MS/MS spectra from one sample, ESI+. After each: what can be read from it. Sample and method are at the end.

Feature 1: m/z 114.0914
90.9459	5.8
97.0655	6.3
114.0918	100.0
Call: The ion is C6H12NO+. (p = 0.98). tR 0.9 min.
Peak assignments: 114.0918: C6H12NO+ (precursor) | 97.0655: C6H9O+ (loss of NH3)

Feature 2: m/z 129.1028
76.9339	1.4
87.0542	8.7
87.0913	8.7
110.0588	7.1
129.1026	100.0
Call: C6H13N2O+; most likely C6H12N2O as [M+H]+. No structure assigned. (p = 0.91). tR 9.4 min.
Ranked candidates for C6H12N2O [M+H]+: 2-oxo-N'-propylpropanimidamide, CCCN=C(N)C(C)=O: 8% | 1-Acetylpiperazine, CC(=O)N1CCNCC1: 8% | 1-propylpyrazolidin-3-one, CCCN1CCC(=O)N1: 4% | other: 80%
Peak assignments: 129.1026: C6H13N2O+ (precursor) | 87.0913: C4H11N2+ (loss of C2H2O) | 87.0542: C3H7N2O+ (loss of C3H6)

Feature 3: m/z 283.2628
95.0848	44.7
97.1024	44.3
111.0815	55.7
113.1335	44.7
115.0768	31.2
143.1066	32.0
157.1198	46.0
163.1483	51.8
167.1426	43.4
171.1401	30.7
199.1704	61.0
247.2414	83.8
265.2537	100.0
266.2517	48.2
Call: The ion is C18H35O2+. (p = 1.00). tR 6.6 min.
Peak assignments: 265.2537: C18H33O+ (loss of H2O) | 247.2414: C18H31+ (loss of 2 H2O) | 199.1704: C12H23O2+ (loss of C6H12) | 167.1426: C11H19O+ | 143.1066: C8H15O2+ | 115.0768: C6H11O2+ | 113.1335: C8H17+ | 111.0815: C7H11O+ | 97.1024: C7H13+ | 95.0848: C7H11+

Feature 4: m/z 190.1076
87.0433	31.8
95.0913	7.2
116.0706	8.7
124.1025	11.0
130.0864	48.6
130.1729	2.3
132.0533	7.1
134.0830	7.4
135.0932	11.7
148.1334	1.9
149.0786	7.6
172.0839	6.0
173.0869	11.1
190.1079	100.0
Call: The ion is C8H16NO4+. (p = 0.92). tR 9.3 min.
Peak assignments: 190.1079: C8H16NO4+ (precursor) | 130.0864: C6H12NO2+ (loss of C2H4O2) | 116.0706: C5H10NO2+ (loss of C3H6O2) | 87.0433: C4H7O2+

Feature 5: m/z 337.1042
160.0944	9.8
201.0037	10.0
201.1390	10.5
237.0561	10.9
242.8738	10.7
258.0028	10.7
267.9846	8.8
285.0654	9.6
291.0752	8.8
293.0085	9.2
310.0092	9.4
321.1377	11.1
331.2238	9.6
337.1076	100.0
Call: No annotation. tR 3.1 min.

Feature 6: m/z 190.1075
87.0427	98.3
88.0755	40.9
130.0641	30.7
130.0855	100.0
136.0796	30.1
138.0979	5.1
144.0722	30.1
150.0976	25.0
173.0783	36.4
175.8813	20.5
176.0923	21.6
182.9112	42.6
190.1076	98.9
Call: The ion is C8H16NO4+. (p = 0.93). tR 9.4 min.
Peak assignments: 190.1076: C8H16NO4+ (precursor) | 176.0923: C7H14NO4+ (loss of CH2) | 130.0855: C6H12NO2+ (loss of C2H4O2) | 88.0755: C4H10NO+ | 87.0427: C4H7O2+

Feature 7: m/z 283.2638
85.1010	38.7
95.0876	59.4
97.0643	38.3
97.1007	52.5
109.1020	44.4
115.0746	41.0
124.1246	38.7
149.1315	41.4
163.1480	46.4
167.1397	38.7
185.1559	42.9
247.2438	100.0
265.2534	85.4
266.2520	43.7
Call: The ion is C18H35O2+. (p = 1.00). tR 6.6 min.
Peak assignments: 265.2534: C18H33O+ (loss of H2O) | 247.2438: C18H31+ (loss of 2 H2O) | 149.1315: C11H17+ | 115.0746: C6H11O2+ | 109.1020: C8H13+ | 97.1007: C7H13+ | 97.0643: C6H9O+ | 85.1010: C6H13+

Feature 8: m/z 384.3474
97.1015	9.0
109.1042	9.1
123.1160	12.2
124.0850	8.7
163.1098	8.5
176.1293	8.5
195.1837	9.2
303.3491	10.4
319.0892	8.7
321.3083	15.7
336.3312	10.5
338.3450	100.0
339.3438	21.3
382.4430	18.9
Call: The ion is C23H46NO3+. (p = 0.92). tR 7.9 min.
Peak assignments: 338.3450: C22H44NO+ (loss of CH2O2) | 176.1293: C8H18NO3+ | 123.1160: C9H15+ | 97.1015: C7H13+

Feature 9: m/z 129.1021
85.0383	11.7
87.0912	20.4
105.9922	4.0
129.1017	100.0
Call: C6H13N2O+; most likely C6H12N2O as [M+H]+. No structure assigned. (p = 0.91). tR 8.9 min.
Ranked candidates for C6H12N2O [M+H]+: 1-Acetylpiperazine, CC(=O)N1CCNCC1: 18% | N-[1-(dimethylamino)ethylidene]acetamide, CC(=O)N=C(C)N(C)C: 6% | other: 76%
Peak assignments: 129.1017: C6H13N2O+ (precursor) | 87.0912: C4H11N2+ (loss of C2H2O) | 85.0383: C3H5N2O+ (loss of C3H8)

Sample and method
Organism or sample type: Homo sapiens
MS platform: maXis (Bruker Daltonics maXis series)
Preparation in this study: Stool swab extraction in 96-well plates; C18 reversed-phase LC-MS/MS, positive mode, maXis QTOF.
Run details: material: human stool
Dataset: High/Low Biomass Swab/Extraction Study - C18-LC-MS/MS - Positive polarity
